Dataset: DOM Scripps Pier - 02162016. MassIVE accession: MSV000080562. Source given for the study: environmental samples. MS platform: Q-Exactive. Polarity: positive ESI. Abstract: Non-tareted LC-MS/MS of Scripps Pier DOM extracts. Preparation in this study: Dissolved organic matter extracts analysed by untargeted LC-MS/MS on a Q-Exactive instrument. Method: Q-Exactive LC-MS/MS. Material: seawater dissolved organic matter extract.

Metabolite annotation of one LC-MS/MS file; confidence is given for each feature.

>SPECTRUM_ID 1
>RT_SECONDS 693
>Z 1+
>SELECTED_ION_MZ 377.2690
81.070/0.20 <C6H9+>
95.086/0.11 <C7H11+>
109.101/0.09 <C8H13+>
119.087/0.06 <C9H11+>
121.102/0.05 <C9H13+>
123.080/0.05 <C8H11O+>
130.074/0.06
135.117/0.06 <C10H15+>
141.069/0.06 <C11H9+>
149.024/0.09 <C8H5O3+>
159.117/0.06 <C12H15+>
163.149/0.06
289.217/0.48 <C19H29O2+ loss of C4H8O2>
345.243/1.00 <C22H33O3+ loss of CH4O>
345.279/0.12
377.272/0.28 <C23H37O4+ precursor>
Assignment: Composition C23H37O4+; not identified further. Estimated probability 0.99.

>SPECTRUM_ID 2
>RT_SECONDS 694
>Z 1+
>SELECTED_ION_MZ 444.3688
81.070/0.38 <C6H9+>
83.086/0.22 <C6H11+>
93.070/0.09 <C7H9+>
95.086/0.56 <C7H11+>
97.101/0.22 <C7H13+>
107.086/0.09 <C8H11+>
109.101/0.41 <C8H13+>
121.101/0.20 <C9H13+>
123.117/0.22 <C9H15+>
135.080/0.09 <C9H11O+>
135.117/0.10 <C10H15+>
149.133/0.10 <C11H17+>
175.016/0.09
267.269/0.23 <C18H35O+ loss of C7H15NO4>
335.295/0.26 <C22H39O2+ loss of C3H11NO3>
345.281/0.49 <C23H37O2+ loss of C2H13NO3>
363.289/1.00 <C23H39O3+ loss of C2H11NO2>
381.301/0.78 <C23H41O4+ loss of C2H9NO>
Assignment: Composition C25H50NO5+; not identified further. Estimated probability 1.00.

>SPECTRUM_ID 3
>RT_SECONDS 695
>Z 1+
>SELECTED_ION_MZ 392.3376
81.070/0.05 <C6H9+>
85.102/0.22 <C6H13+>
87.044/0.06 <C4H7O2+>
89.060/0.26
107.070/0.07 <C4H11O3+>
117.055/1.00 <C5H9O3+>
151.097/0.25 <C6H15O4+>
158.992/0.06
179.092/0.28 <C7H15O5+>
252.260/0.05
385.343/0.06
Assignment: Tentative composition C21H46NO5+. Estimated probability 0.87.

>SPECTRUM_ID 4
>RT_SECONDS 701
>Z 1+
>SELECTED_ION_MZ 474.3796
81.070/0.38 <C6H9+>
83.086/0.27 <C6H11+>
89.060/0.22
95.086/0.51 <C7H11+>
97.101/0.29 <C7H13+>
109.101/0.47 <C8H13+>
111.044/0.19 <C6H7O2+>
123.117/0.19 <C9H15+>
133.101/0.22 <C10H13+>
143.071/0.40 <C7H11O3+>
161.081/0.32 <C7H13O4+>
189.113/0.20 <C9H17O4+>
189.164/0.42 <C14H21+>
195.124/0.30 <C8H19O5+>
197.190/0.41 <C13H25O+>
207.174/0.42 <C14H23O+>
225.185/0.62 <C14H25O2+>
257.211/1.00 <C15H29O3+>
Assignment: C26H52NO6+; most likely C26H48O6 as [M+NH4]+. No structure assigned. Estimated probability 0.96.

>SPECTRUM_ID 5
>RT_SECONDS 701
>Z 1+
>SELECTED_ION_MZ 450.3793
75.088/0.03
85.101/0.28 <C6H13+>
89.060/0.61
112.853/0.04
115.152/0.04
123.081/0.04
133.086/0.34
177.112/0.08
195.123/1.00 <C8H19O5+>
205.107/0.04
223.118/0.21 <C9H19O6+>
247.241/0.05
295.802/0.04
Assignment: C24H52NO6+; most likely C24H48O6 as [M+NH4]+. No structure assigned. Estimated probability 0.90.

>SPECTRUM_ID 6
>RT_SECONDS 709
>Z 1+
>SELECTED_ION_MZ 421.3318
79.055/0.04 <C6H7+>
81.070/0.06 <C6H9+>
95.086/0.03
97.065/0.05 <C6H9O+>
97.101/0.03
105.070/0.02
109.101/0.03
115.075/0.18 <C6H11O2+>
125.060/0.12 <C7H9O2+>
157.086/1.00 <C8H13O3+>
226.779/0.03
Assignment: Composition C26H45O4+; not identified further. Estimated probability 0.95.
